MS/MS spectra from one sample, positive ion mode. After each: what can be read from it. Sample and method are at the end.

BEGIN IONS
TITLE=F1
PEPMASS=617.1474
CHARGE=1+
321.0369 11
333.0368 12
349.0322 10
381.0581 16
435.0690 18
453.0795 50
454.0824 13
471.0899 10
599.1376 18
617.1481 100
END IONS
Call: The ion is C27H30NaO15+. Elutes at 2.7 min.
Peak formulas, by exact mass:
321.0369 = C16H10NaO6+
333.0368 = C17H10NaO6+
349.0322 = C17H10NaO7+
381.0581 = C18H14NaO8+
435.0690 = C21H16NaO9+
453.0795 = C21H18NaO10+
471.0899 = C21H20NaO11+
599.1376 = C27H28NaO14+
617.1481 = C27H30NaO15+ precursor

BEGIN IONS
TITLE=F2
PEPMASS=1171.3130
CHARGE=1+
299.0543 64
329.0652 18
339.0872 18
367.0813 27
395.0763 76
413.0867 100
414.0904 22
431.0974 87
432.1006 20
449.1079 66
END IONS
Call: The ion is C54H59O29+. This ion alone may not settle the call. Elutes at 2.8 min.
Peak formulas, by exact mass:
299.0543 = C16H11O6+
329.0652 = C17H13O7+
339.0872 = C19H15O6+
367.0813 = C20H15O7+
395.0763 = C21H15O8+
413.0867 = C21H17O9+
431.0974 = C21H19O10+
449.1079 = C21H21O11+

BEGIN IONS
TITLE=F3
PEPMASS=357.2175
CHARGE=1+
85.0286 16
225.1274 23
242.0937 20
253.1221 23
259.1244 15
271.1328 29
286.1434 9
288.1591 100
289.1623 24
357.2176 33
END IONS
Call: Best formula C21H28N2O3 as [M+H]+; not identified further. Elutes at 2.9 min.
Peak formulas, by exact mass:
85.0286 = C4H5O2+
225.1274 = C16H17O+
242.0937 = C15H14O3+•
253.1221 = C17H17O2+
259.1244 = C18H15N2+
271.1328 = C17H19O3+
286.1434 = C17H20NO3+
288.1591 = C17H22NO3+
357.2176 = C21H29N2O3+ precursor

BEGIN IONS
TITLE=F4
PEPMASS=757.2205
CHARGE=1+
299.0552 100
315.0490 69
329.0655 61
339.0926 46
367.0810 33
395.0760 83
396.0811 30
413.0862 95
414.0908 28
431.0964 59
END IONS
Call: The ion is C33H41O20+. Elutes at 3.0 min.
Peak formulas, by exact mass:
299.0552 = C16H11O6+
315.0490 = C16H11O7+
329.0655 = C17H13O7+
339.0926 = C12H19O11+
367.0810 = C20H15O7+
395.0760 = C21H15O8+
413.0862 = C21H17O9+
431.0964 = C21H19O10+

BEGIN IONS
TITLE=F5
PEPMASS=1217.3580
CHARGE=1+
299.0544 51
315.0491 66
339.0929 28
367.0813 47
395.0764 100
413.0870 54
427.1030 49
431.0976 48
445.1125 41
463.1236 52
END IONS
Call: The ion is C56H65O30+. Elutes at 3.0 min.
Peak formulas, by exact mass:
299.0544 = C16H11O6+
315.0491 = C16H11O7+
339.0929 = C12H19O11+
367.0813 = C20H15O7+
395.0764 = C21H15O8+
413.0870 = C21H17O9+
427.1030 = C22H19O9+
431.0976 = C21H19O10+
445.1125 = C22H21O10+
463.1236 = C22H23O11+

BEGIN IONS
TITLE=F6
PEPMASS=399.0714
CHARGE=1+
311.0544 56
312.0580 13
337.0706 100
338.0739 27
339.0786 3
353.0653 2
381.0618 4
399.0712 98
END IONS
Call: C17H15F3N2O4P+ fits the precursor and fragments; [M+H]+ of C17H14F3N2O4P. Structure not assigned. Elutes at 3.2 min.

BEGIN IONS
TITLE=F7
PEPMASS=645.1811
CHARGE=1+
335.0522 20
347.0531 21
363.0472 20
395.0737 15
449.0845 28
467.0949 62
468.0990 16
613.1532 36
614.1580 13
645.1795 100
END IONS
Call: Ion C29H34NaO15+, likely [M+Na]+ of C29H34O15; structure open. Class: Flavonoids. Elutes at 3.3 min.
Peak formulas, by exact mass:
335.0522 = C17H12NaO6+
347.0531 = C18H12NaO6+
363.0472 = C18H12NaO7+
395.0737 = C19H16NaO8+
449.0845 = C22H18NaO9+
467.0949 = C22H20NaO10+
613.1532 = C28H30NaO14+
645.1795 = C29H34NaO15+ precursor

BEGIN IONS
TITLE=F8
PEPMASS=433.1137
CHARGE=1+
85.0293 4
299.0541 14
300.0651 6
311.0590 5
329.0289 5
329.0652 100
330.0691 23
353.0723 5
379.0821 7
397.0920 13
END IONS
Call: The ion is C21H21O10+. Class: Flavonoids. Elutes at 3.3 min.
Peak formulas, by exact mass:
299.0541 = C16H11O6+
329.0289 = C16H9O8+
329.0652 = C17H13O7+
379.0821 = C21H15O7+
397.0920 = C21H17O8+

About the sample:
Sample origin: Zea mays
Mass spectrometer: Q-Exactive
Preparation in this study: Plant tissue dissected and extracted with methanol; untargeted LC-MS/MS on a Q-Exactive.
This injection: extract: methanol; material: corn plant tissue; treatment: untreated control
Dataset: Corn-Bacillus Interaction V
